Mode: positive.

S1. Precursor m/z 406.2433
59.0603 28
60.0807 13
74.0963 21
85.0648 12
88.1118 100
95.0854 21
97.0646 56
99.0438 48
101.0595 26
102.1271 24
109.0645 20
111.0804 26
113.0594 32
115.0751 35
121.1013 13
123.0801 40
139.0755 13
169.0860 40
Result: Ion formula probably C19H36NO8+. It comes off at 28.4 min. CE 30.
Assigned peaks: m/z 85.0648 C5H9O+; m/z 95.0854 C7H11+; m/z 97.0646 C6H9O+; m/z 99.0438 C5H7O2+; m/z 101.0595 C5H9O2+; m/z 109.0645 C7H9O+; m/z 111.0804 C7H11O+; m/z 113.0594 C6H9O2+; m/z 115.0751 C6H11O2+; m/z 121.1013 C9H13+; m/z 123.0801 C8H11O+; m/z 139.0755 C8H11O2+; m/z 169.0860 C9H13O3+

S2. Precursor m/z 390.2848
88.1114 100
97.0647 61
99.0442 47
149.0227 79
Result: The ion is C20H40NO6+. This ion alone may not settle the call. It comes off at 28.1 min. CE 30.
Assigned peaks: m/z 88.1114 C5H14N+; m/z 97.0647 C6H9O+; m/z 99.0442 C5H7O2+; m/z 149.0227 C8H5O3+

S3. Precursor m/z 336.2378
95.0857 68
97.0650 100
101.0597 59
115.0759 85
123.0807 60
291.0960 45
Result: The ion is C16H34NO6+. It comes off at 28.3 min. CE 30.
Assigned peaks: m/z 95.0857 C7H11+; m/z 97.0650 C6H9O+; m/z 101.0597 C5H9O2+; m/z 115.0759 C6H11O2+; m/z 123.0807 C8H11O+

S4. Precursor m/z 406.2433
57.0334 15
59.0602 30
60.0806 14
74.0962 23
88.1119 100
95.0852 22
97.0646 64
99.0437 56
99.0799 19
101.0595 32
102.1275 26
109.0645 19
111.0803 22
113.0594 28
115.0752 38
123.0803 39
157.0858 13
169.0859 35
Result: Ion formula probably C19H36NO8+. It comes off at 28.6 min. CE 30.
Assigned peaks: m/z 57.0334 C3H5O+; m/z 95.0852 C7H11+; m/z 97.0646 C6H9O+; m/z 99.0437 C5H7O2+; m/z 99.0799 C6H11O+; m/z 101.0595 C5H9O2+; m/z 109.0645 C7H9O+; m/z 111.0803 C7H11O+; m/z 113.0594 C6H9O2+; m/z 115.0752 C6H11O2+; m/z 123.0803 C8H11O+; m/z 157.0858 C8H13O3+; m/z 169.0859 C9H13O3+

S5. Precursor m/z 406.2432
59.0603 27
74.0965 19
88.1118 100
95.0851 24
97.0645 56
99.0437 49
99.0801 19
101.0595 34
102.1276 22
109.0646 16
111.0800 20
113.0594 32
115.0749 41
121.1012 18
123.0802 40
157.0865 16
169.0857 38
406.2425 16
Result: Ion formula probably C19H36NO8+. It comes off at 28.2 min. CE 30.
Assigned peaks: m/z 95.0851 C7H11+; m/z 97.0645 C6H9O+; m/z 99.0437 C5H7O2+; m/z 99.0801 C6H11O+; m/z 101.0595 C5H9O2+; m/z 109.0646 C7H9O+; m/z 111.0800 C7H11O+; m/z 113.0594 C6H9O2+; m/z 115.0749 C6H11O2+; m/z 121.1012 C9H13+; m/z 123.0802 C8H11O+; m/z 157.0865 C8H13O3+; m/z 169.0857 C9H13O3+; m/z 406.2425 C19H36NO8+ precursor

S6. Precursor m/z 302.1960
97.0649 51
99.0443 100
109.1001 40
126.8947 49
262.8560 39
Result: The ion is C15H28NO5+. It comes off at 28.5 min. CE 30.
Assigned peaks: m/z 97.0649 C6H9O+; m/z 99.0443 C5H7O2+; m/z 109.1001 C8H13+ (loss of C7H15NO5)

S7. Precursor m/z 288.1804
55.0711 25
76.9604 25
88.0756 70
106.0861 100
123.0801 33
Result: The ion is C14H26NO5+. It comes off at 28.3 min. CE 30.
Assigned peaks: m/z 88.0756 C4H10NO+; m/z 106.0861 C4H12NO2+ (loss of C10H14O3); m/z 123.0801 C8H11O+ (loss of C6H15NO4)

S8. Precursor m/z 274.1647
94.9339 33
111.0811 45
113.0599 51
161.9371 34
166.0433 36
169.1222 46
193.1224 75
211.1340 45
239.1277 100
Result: Ion C13H24NO5+, likely [M+NH4]+ of C13H20O5; structure open. It comes off at 28.2 min. CE 30.
Assigned peaks: m/z 111.0811 C7H11O+ (loss of C6H13NO4); m/z 113.0599 C6H9O2+ (loss of C7H15NO3); m/z 169.1222 C10H17O2+ (loss of C3H7NO3); m/z 193.1224 C12H17O2+ (loss of CH7NO3); m/z 239.1277 C13H19O4+ (loss of H2O + NH3)

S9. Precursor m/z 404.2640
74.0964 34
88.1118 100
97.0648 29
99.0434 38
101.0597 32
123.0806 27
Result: Ion formula probably C20H38NO7+. It comes off at 28.3 min. CE 30.
Assigned peaks: m/z 74.0964 C4H12N+; m/z 88.1118 C5H14N+; m/z 97.0648 C6H9O+; m/z 99.0434 C5H7O2+; m/z 101.0597 C5H9O2+; m/z 123.0806 C8H11O+

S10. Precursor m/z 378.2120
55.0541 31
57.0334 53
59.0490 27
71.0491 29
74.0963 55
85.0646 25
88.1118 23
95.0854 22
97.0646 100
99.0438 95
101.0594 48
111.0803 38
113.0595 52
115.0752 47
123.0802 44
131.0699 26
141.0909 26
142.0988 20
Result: The ion is C17H32NO8+. It comes off at 28.3 min. CE 30.
Assigned peaks: m/z 55.0541 C4H7+; m/z 57.0334 C3H5O+; m/z 59.0490 C3H7O+; m/z 71.0491 C4H7O+; m/z 85.0646 C5H9O+; m/z 95.0854 C7H11+; m/z 97.0646 C6H9O+; m/z 99.0438 C5H7O2+; m/z 101.0594 C5H9O2+; m/z 111.0803 C7H11O+; m/z 113.0595 C6H9O2+; m/z 115.0752 C6H11O2+; m/z 123.0802 C8H11O+; m/z 131.0699 C6H11O3+; m/z 141.0909 C8H13O2+

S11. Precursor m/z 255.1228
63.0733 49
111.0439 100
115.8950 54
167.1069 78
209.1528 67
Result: The ion is C13H19O5+. This ion alone may not settle the call. It comes off at 28.3 min. CE 30.
Assigned peaks: m/z 111.0439 C6H7O2+ (loss of C7H12O3); m/z 167.1069 C10H15O2+ (loss of C3H4O3)

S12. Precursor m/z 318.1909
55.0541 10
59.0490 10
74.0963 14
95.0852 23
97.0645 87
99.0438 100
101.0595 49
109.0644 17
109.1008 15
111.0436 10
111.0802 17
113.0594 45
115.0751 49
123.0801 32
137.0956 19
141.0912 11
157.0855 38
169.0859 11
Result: The ion is C15H28NO6+. It comes off at 28.4 min. CE 30.
Assigned peaks: m/z 55.0541 C4H7+; m/z 59.0490 C3H7O+; m/z 95.0852 C7H11+; m/z 97.0645 C6H9O+; m/z 99.0438 C5H7O2+; m/z 101.0595 C5H9O2+; m/z 109.0644 C7H9O+; m/z 109.1008 C8H13+; m/z 111.0436 C6H7O2+; m/z 111.0802 C7H11O+; m/z 113.0594 C6H9O2+; m/z 115.0751 C6H11O2+; m/z 123.0801 C8H11O+ (loss of C7H17NO5); m/z 137.0956 C9H13O+ (loss of C6H15NO5); m/z 141.0912 C8H13O2+ (loss of C7H15NO4); m/z 157.0855 C8H13O3+ (loss of C7H15NO3); m/z 169.0859 C9H13O3+ (loss of C6H15NO3)

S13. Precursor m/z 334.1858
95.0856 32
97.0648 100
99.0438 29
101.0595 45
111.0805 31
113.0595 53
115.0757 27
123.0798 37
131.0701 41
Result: The ion is C15H28NO7+. It comes off at 28.6 min. CE 30.
Assigned peaks: m/z 95.0856 C7H11+; m/z 97.0648 C6H9O+; m/z 99.0438 C5H7O2+; m/z 101.0595 C5H9O2+; m/z 111.0805 C7H11O+; m/z 113.0595 C6H9O2+; m/z 115.0757 C6H11O2+; m/z 123.0798 C8H11O+; m/z 131.0701 C6H11O3+

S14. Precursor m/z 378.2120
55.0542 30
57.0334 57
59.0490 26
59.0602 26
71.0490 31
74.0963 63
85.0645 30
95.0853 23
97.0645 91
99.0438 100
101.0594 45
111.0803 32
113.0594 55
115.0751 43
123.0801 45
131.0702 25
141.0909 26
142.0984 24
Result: The ion is C17H32NO8+. It comes off at 28.5 min. CE 30.
Assigned peaks: m/z 55.0542 C4H7+; m/z 57.0334 C3H5O+; m/z 59.0490 C3H7O+; m/z 71.0490 C4H7O+; m/z 85.0645 C5H9O+; m/z 95.0853 C7H11+; m/z 97.0645 C6H9O+; m/z 99.0438 C5H7O2+; m/z 101.0594 C5H9O2+; m/z 111.0803 C7H11O+; m/z 113.0594 C6H9O2+; m/z 115.0751 C6H11O2+; m/z 123.0801 C8H11O+; m/z 131.0702 C6H11O3+; m/z 141.0909 C8H13O2+

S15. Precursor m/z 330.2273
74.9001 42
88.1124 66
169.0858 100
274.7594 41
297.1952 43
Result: The ion is C17H32NO5+. It comes off at 28.2 min. CE 30.
Assigned peaks: m/z 88.1124 C5H14N+; m/z 169.0858 C9H13O3+ (loss of C8H19NO2)

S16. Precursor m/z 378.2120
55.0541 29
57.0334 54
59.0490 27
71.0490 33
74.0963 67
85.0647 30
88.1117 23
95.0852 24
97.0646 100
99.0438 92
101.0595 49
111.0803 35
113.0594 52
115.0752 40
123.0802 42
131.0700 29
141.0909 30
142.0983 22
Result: The ion is C17H32NO8+. It comes off at 28.4 min. CE 30.
Assigned peaks: m/z 55.0541 C4H7+; m/z 57.0334 C3H5O+; m/z 59.0490 C3H7O+; m/z 71.0490 C4H7O+; m/z 85.0647 C5H9O+; m/z 95.0852 C7H11+; m/z 97.0646 C6H9O+; m/z 99.0438 C5H7O2+; m/z 101.0595 C5H9O2+; m/z 111.0803 C7H11O+; m/z 113.0594 C6H9O2+; m/z 115.0752 C6H11O2+; m/z 123.0802 C8H11O+; m/z 131.0700 C6H11O3+; m/z 141.0909 C8H13O2+

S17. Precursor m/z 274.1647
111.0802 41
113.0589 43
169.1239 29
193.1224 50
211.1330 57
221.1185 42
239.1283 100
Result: Ion C13H24NO5+, likely [M+NH4]+ of C13H20O5; structure open. It comes off at 28.5 min. CE 30.
Assigned peaks: m/z 111.0802 C7H11O+ (loss of C6H13NO4); m/z 113.0589 C6H9O2+ (loss of C7H15NO3); m/z 193.1224 C12H17O2+ (loss of CH7NO3); m/z 211.1330 C12H19O3+ (loss of CH5NO2); m/z 239.1283 C13H19O4+ (loss of H2O + NH3)
Possible structures for C13H20O5 [M+NH4]+ (probability): 19% CC1CC(C)(C2OC(=O)C(C)C(O)C2C)OC1=O; 8% CC(=O)C1(C)CC2(O)CC(C)(C(C)=O)OC2(C)O1; 73% something else

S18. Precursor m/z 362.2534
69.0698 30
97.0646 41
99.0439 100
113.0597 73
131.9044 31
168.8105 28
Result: The ion is C18H36NO6+. It comes off at 28.4 min. CE 30.
Assigned peaks: m/z 69.0698 C5H9+; m/z 97.0646 C6H9O+; m/z 99.0439 C5H7O2+; m/z 113.0597 C6H9O2+

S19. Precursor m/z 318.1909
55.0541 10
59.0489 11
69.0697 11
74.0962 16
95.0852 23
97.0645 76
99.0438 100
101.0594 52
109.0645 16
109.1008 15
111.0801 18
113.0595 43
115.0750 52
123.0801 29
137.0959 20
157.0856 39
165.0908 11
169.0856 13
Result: The ion is C15H28NO6+. It comes off at 28.1 min. CE 30.
Assigned peaks: m/z 55.0541 C4H7+; m/z 59.0489 C3H7O+; m/z 69.0697 C5H9+; m/z 95.0852 C7H11+; m/z 97.0645 C6H9O+; m/z 99.0438 C5H7O2+; m/z 101.0594 C5H9O2+; m/z 109.0645 C7H9O+; m/z 109.1008 C8H13+; m/z 111.0801 C7H11O+; m/z 113.0595 C6H9O2+; m/z 115.0750 C6H11O2+; m/z 123.0801 C8H11O+ (loss of C7H17NO5); m/z 137.0959 C9H13O+ (loss of C6H15NO5); m/z 157.0856 C8H13O3+ (loss of C7H15NO3); m/z 165.0908 C10H13O2+ (loss of C5H15NO4); m/z 169.0856 C9H13O3+ (loss of C6H15NO3)

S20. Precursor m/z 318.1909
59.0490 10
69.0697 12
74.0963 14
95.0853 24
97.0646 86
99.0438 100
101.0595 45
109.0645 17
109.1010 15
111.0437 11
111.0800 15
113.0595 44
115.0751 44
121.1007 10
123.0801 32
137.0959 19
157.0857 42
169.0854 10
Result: The ion is C15H28NO6+. It comes off at 28.2 min. CE 30.
Assigned peaks: m/z 59.0490 C3H7O+; m/z 69.0697 C5H9+; m/z 95.0853 C7H11+; m/z 97.0646 C6H9O+; m/z 99.0438 C5H7O2+; m/z 101.0595 C5H9O2+; m/z 109.0645 C7H9O+; m/z 109.1010 C8H13+; m/z 111.0437 C6H7O2+; m/z 111.0800 C7H11O+; m/z 113.0595 C6H9O2+; m/z 115.0751 C6H11O2+; m/z 121.1007 C9H13+ (loss of C6H15NO6); m/z 123.0801 C8H11O+ (loss of C7H17NO5); m/z 137.0959 C9H13O+ (loss of C6H15NO5); m/z 157.0857 C8H13O3+ (loss of C7H15NO3); m/z 169.0854 C9H13O3+ (loss of C6H15NO3)

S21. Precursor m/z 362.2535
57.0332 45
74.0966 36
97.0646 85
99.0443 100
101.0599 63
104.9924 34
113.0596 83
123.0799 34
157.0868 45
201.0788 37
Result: The ion is C18H36NO6+. It comes off at 28.1 min. CE 30.
Assigned peaks: m/z 57.0332 C3H5O+; m/z 74.0966 C4H12N+; m/z 97.0646 C6H9O+; m/z 99.0443 C5H7O2+; m/z 101.0599 C5H9O2+; m/z 113.0596 C6H9O2+; m/z 123.0799 C8H11O+

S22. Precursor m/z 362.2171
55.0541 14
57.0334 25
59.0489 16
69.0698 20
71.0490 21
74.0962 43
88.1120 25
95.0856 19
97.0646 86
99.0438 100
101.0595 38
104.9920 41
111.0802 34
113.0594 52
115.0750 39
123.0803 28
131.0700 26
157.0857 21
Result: The ion is C17H32NO7+. It comes off at 28.5 min. CE 30.
Assigned peaks: m/z 55.0541 C4H7+; m/z 57.0334 C3H5O+; m/z 59.0489 C3H7O+; m/z 69.0698 C5H9+; m/z 71.0490 C4H7O+; m/z 95.0856 C7H11+; m/z 97.0646 C6H9O+; m/z 99.0438 C5H7O2+; m/z 101.0595 C5H9O2+; m/z 111.0802 C7H11O+; m/z 113.0594 C6H9O2+; m/z 115.0750 C6H11O2+; m/z 123.0803 C8H11O+; m/z 131.0700 C6H11O3+; m/z 157.0857 C8H13O3+

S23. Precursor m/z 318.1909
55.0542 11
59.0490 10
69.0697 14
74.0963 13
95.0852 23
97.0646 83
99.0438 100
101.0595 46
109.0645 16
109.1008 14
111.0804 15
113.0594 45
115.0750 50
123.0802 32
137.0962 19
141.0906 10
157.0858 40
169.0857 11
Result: The ion is C15H28NO6+. It comes off at 28.5 min. CE 30.
Assigned peaks: m/z 55.0542 C4H7+; m/z 59.0490 C3H7O+; m/z 69.0697 C5H9+; m/z 95.0852 C7H11+; m/z 97.0646 C6H9O+; m/z 99.0438 C5H7O2+; m/z 101.0595 C5H9O2+; m/z 109.0645 C7H9O+; m/z 109.1008 C8H13+; m/z 111.0804 C7H11O+; m/z 113.0594 C6H9O2+; m/z 115.0750 C6H11O2+; m/z 123.0802 C8H11O+ (loss of C7H17NO5); m/z 137.0962 C9H13O+ (loss of C6H15NO5); m/z 141.0906 C8H13O2+ (loss of C7H15NO4); m/z 157.0858 C8H13O3+ (loss of C7H15NO3); m/z 169.0857 C9H13O3+ (loss of C6H15NO3)

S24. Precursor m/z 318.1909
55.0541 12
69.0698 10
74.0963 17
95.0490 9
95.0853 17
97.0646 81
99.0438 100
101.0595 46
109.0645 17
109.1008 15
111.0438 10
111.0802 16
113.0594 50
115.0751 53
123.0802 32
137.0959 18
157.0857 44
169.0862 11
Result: The ion is C15H28NO6+. It comes off at 28.3 min. CE 30.
Assigned peaks: m/z 55.0541 C4H7+; m/z 69.0698 C5H9+; m/z 95.0490 C6H7O+; m/z 95.0853 C7H11+; m/z 97.0646 C6H9O+; m/z 99.0438 C5H7O2+; m/z 101.0595 C5H9O2+; m/z 109.0645 C7H9O+; m/z 109.1008 C8H13+; m/z 111.0438 C6H7O2+; m/z 111.0802 C7H11O+; m/z 113.0594 C6H9O2+; m/z 115.0751 C6H11O2+; m/z 123.0802 C8H11O+ (loss of C7H17NO5); m/z 137.0959 C9H13O+ (loss of C6H15NO5); m/z 157.0857 C8H13O3+ (loss of C7H15NO3); m/z 169.0862 C9H13O3+ (loss of C6H15NO3)

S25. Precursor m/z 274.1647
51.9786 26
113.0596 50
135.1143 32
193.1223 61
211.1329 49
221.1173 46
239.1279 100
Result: Ion C13H24NO5+, likely [M+NH4]+ of C13H20O5; structure open. It comes off at 28.3 min. CE 30.
Assigned peaks: m/z 113.0596 C6H9O2+ (loss of C7H15NO3); m/z 193.1223 C12H17O2+ (loss of CH7NO3); m/z 211.1329 C12H19O3+ (loss of CH5NO2); m/z 221.1173 C13H17O3+ (loss of 2 H2O + NH3); m/z 239.1279 C13H19O4+ (loss of H2O + NH3)

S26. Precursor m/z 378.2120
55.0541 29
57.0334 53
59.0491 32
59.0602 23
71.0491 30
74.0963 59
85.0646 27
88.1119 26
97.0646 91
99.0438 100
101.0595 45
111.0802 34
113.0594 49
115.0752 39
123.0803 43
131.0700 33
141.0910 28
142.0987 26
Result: The ion is C17H32NO8+. It comes off at 28.2 min. CE 30.
Assigned peaks: m/z 55.0541 C4H7+; m/z 57.0334 C3H5O+; m/z 59.0491 C3H7O+; m/z 71.0491 C4H7O+; m/z 85.0646 C5H9O+; m/z 97.0646 C6H9O+; m/z 99.0438 C5H7O2+; m/z 101.0595 C5H9O2+; m/z 111.0802 C7H11O+; m/z 113.0594 C6H9O2+; m/z 115.0752 C6H11O2+; m/z 123.0803 C8H11O+; m/z 131.0700 C6H11O3+; m/z 141.0910 C8H13O2+

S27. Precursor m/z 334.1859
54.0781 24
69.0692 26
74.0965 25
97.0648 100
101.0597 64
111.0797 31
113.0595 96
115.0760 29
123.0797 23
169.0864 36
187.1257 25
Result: The ion is C15H28NO7+. It comes off at 28.1 min. CE 30.
Assigned peaks: m/z 69.0692 C5H9+; m/z 97.0648 C6H9O+; m/z 101.0597 C5H9O2+; m/z 111.0797 C7H11O+; m/z 113.0595 C6H9O2+; m/z 115.0760 C6H11O2+; m/z 123.0797 C8H11O+; m/z 169.0864 C9H13O3+ (loss of C6H15NO4)

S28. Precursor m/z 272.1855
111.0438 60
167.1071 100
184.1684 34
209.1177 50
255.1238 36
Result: The ion is C14H26NO4+. It comes off at 28.3 min. CE 30.
Assigned peaks: m/z 111.0438 C6H7O2+ (loss of C8H19NO2); m/z 167.1071 C10H15O2+ (loss of C4H11NO2); m/z 184.1684 C11H22NO+ (loss of C3H4O3); m/z 209.1177 C12H17O3+ (loss of C2H9NO)

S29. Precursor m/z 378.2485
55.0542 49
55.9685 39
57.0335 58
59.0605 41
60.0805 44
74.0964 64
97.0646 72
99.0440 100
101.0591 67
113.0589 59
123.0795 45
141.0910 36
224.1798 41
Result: The ion is C18H36NO7+. It comes off at 28.5 min. CE 30.
Assigned peaks: m/z 55.0542 C4H7+; m/z 57.0335 C3H5O+; m/z 60.0805 C3H10N+; m/z 74.0964 C4H12N+; m/z 97.0646 C6H9O+; m/z 99.0440 C5H7O2+; m/z 101.0591 C5H9O2+; m/z 113.0589 C6H9O2+; m/z 123.0795 C8H11O+; m/z 141.0910 C8H13O2+

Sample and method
Organism: Caenorhabditis elegans
Instrument: Thermo Orbitrap ID-X Tribrid
Sample: medium: NGM plates with OP50, 51 mM NaCl; material: whole worms (day 1 adults); genotype: osm-8(dr170) mutant; method: positive mode lipidomics, C18; time: day 1 adult; chromatography: Reversed phase; Thermo Accucore Vanquish C18+ UHPLC (100 x 2.1mm, 1.5um)
Project: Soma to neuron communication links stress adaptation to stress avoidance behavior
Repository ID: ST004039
